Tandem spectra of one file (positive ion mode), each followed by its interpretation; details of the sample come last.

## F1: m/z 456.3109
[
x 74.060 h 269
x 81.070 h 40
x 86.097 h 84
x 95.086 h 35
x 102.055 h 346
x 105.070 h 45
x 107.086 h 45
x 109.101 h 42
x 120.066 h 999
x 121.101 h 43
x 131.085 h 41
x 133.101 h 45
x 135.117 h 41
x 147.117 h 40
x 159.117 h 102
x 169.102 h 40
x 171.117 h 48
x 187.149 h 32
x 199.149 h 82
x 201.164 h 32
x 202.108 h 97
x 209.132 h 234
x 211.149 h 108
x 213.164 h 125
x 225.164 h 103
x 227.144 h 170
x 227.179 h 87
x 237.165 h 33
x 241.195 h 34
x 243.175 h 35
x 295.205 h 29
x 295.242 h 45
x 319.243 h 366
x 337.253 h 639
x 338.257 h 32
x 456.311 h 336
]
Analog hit: Thr-DCA | CC(O)C(NC(=O)CCC(C)C1CCC2C3CCC4CC(O)CCC4(C)C3CC(O)C12C)C(=O)O | [M+H-2H2O]+ | delta -2.0157 | -H2. Ion formula C28H42NO4+. The scaffold is a hypothesis. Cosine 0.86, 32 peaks. It comes off at 4.4 min.
Fragment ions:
- 81.070: C6H9+
- 95.086: C7H11+
- 102.055: C4H8NO2+
- 105.070: C8H9+
- 107.086: C8H11+
- 109.101: C8H13+
- 120.066: C4H10NO3+
- 121.101: C9H13+
- 131.085: C10H11+
- 133.101: C10H13+
- 135.117: C10H15+
- 147.117: C11H15+
- 159.117: C12H15+
- 169.102: C13H13+
- 171.117: C13H15+
- 187.149: C14H19+
- 199.149: C15H19+
- 201.164: C15H21+
- 202.108: C9H16NO4+
- 209.132: C16H17+
- 211.149: C16H19+
- 213.164: C16H21+
- 225.164: C17H21+
- 227.144: C16H19O+
- 227.179: C17H23+
- 237.165: C18H21+
- 241.195: C18H25+
- 295.205: C21H27O+ (C7H15NO3 lost)
- 295.242: C22H31+ (C6H11NO4 lost)
- 319.243: C24H31+ (C4H11NO4 lost)
- 337.253: C24H33O+ (C4H9NO3 lost)
- 456.311: C28H42NO4+ (precursor)

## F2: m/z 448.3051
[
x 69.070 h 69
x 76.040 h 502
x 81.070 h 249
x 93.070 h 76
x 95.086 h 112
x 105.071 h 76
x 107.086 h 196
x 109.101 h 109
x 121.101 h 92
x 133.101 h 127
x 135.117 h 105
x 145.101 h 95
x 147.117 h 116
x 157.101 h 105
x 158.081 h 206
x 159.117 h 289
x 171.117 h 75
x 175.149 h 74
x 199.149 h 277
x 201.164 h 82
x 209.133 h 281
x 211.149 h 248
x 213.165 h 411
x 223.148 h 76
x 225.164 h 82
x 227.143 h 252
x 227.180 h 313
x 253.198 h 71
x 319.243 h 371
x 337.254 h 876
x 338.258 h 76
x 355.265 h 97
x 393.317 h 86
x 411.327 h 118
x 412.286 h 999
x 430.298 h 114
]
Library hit: glycocholic acid; C26H43NO6; [M+H-H2O]+; CC(CCC(=O)NCC(=O)O)C1CCC2C3C(O)CC4CC(O)CCC4(C)C3CC(O)C12C. A positional isomer or stereoisomer could give the same spectrum. (Lipids and lipid-like molecules / Steroids and steroid derivatives). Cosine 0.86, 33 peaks. It comes off at 4.5 min.
Fragment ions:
- 76.040: C2H6NO2+
- 81.070: C6H9+
- 93.070: C7H9+
- 95.086: C7H11+
- 105.071: C8H9+
- 107.086: C8H11+
- 109.101: C8H13+
- 121.101: C9H13+
- 133.101: C10H13+
- 135.117: C10H15+
- 145.101: C11H13+
- 147.117: C11H15+
- 157.101: C12H13+
- 158.081: C7H12NO3+ (*C(C)CCC(=O)NCC(=O)O)
- 159.117: C12H15+
- 171.117: C13H15+
- 199.149: C15H19+
- 201.164: C15H21+
- 209.133: C16H17+
- 211.149: C16H19+
- 213.165: C16H21+
- 223.148: C17H19+
- 225.164: C17H21+
- 227.143: C16H19O+
- 227.180: C17H23+
- 319.243: C24H31+ (C2H11NO5 lost)
- 337.254: C24H33O+ (C2H9NO4 lost)
- 355.265: C24H35O2+ (C2H7NO3 lost)
- 412.286: C26H38NO3+ (2 H2O lost)
- 430.298: C26H40NO4+ (H2O lost)

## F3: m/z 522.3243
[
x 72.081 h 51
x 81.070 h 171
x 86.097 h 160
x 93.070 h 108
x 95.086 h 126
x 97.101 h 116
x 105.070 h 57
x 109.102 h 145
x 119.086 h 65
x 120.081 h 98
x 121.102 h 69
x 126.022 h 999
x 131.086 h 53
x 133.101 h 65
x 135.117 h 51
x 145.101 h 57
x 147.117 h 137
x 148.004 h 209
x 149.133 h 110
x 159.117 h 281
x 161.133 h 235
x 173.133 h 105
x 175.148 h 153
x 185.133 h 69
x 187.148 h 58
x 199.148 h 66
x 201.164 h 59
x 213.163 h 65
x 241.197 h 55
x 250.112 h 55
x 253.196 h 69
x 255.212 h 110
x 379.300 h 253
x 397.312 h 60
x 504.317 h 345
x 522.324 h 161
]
Level 3: related to the [M+H-2H2O]+ ion of taurohyocholic acid, CC(CCC(=O)NCCS(=O)(=O)O)C1CCC2C3C(O)C(O)C4CC(O)CCC4(C)C3CCC12C, with +C3H6 (+42.0470 Da). Ion formula C29H48NO5S+. Treat the relationship as a lead only. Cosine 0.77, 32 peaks. It comes off at 4.5 min.
Fragment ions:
- 81.070: C6H9+
- 93.070: C7H9+
- 95.086: C7H11+
- 105.070: C8H9+
- 109.102: C8H13+
- 119.086: C9H11+
- 121.102: C9H13+
- 126.022: C2H8NO3S+
- 133.101: C10H13+
- 135.117: C10H15+
- 145.101: C11H13+
- 147.117: C11H15+
- 149.133: C11H17+
- 159.117: C12H15+
- 161.133: C12H17+
- 173.133: C13H17+
- 175.148: C13H19+
- 185.133: C14H17+
- 187.148: C14H19+
- 199.148: C15H19+
- 201.164: C15H21+
- 213.163: C16H21+
- 250.112: C10H20NO4S+
- 255.212: C19H27+
- 379.300: C27H39O+ (C2H9NO4S lost)
- 397.312: C27H41O2+ (C2H7NO3S lost)
- 504.317: C29H46NO4S+ (H2O lost)
- 522.324: C29H48NO5S+ (precursor)

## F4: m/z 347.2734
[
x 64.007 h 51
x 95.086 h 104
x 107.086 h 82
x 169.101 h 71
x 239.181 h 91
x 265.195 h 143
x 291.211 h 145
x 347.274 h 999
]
Tentative composition C26H35+. (p = 0.88). It comes off at 4.5 min.
Fragment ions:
- 95.086: C7H11+
- 107.086: C8H11+
- 169.101: C13H13+ (C13H22 lost)
- 239.181: C18H23+ (C8H12 lost)
- 265.195: C20H25+ (C6H10 lost)
- 291.211: C22H27+ (C4H8 lost)
- 347.274: C26H35+ (precursor)

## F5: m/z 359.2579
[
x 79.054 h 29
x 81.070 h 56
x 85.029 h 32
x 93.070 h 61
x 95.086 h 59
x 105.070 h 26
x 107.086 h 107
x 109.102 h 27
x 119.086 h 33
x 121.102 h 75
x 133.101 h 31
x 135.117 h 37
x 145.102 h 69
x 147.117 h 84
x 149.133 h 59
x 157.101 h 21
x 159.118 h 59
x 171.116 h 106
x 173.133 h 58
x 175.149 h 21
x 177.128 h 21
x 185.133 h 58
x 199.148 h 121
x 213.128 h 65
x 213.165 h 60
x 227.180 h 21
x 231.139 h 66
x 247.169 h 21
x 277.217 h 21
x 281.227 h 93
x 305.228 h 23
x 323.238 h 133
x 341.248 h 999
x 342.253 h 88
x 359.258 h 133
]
The ion is C23H35O3+. Class: Steroids and steroid derivatives. (p = 1.00). It comes off at 4.6 min.
Fragment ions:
- 81.070: C6H9+
- 93.070: C7H9+
- 95.086: C7H11+
- 107.086: C8H11+
- 121.102: C9H13+
- 145.102: C11H13+
- 147.117: C11H15+
- 149.133: C11H17+
- 159.118: C12H15+
- 171.116: C13H15+ (C10H20O3 lost)
- 173.133: C13H17+ (C10H18O3 lost)
- 185.133: C14H17+ (C9H18O3 lost)
- 199.148: C15H19+ (C8H16O3 lost)
- 213.128: C15H17O+ (C8H18O2 lost)
- 213.165: C16H21+ (C7H14O3 lost)
- 231.139: C15H19O2+ (C8H16O lost)
- 281.227: C21H29+ (C2H6O3 lost)
- 323.238: C23H31O+ (2 H2O lost)
- 341.248: C23H33O2+ (H2O lost)
- 359.258: C23H35O3+ (precursor)

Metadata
Sample origin: Mus musculus
Instrument: Q Exactive
Preparation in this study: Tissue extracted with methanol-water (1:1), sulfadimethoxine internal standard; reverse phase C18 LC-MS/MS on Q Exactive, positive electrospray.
Extract: methanol-water (1:1)
Material: duodenum
Method: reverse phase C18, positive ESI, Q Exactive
Title: ABX 3D Mouse Plates 1-16
Tags: 3DMouse
MassIVE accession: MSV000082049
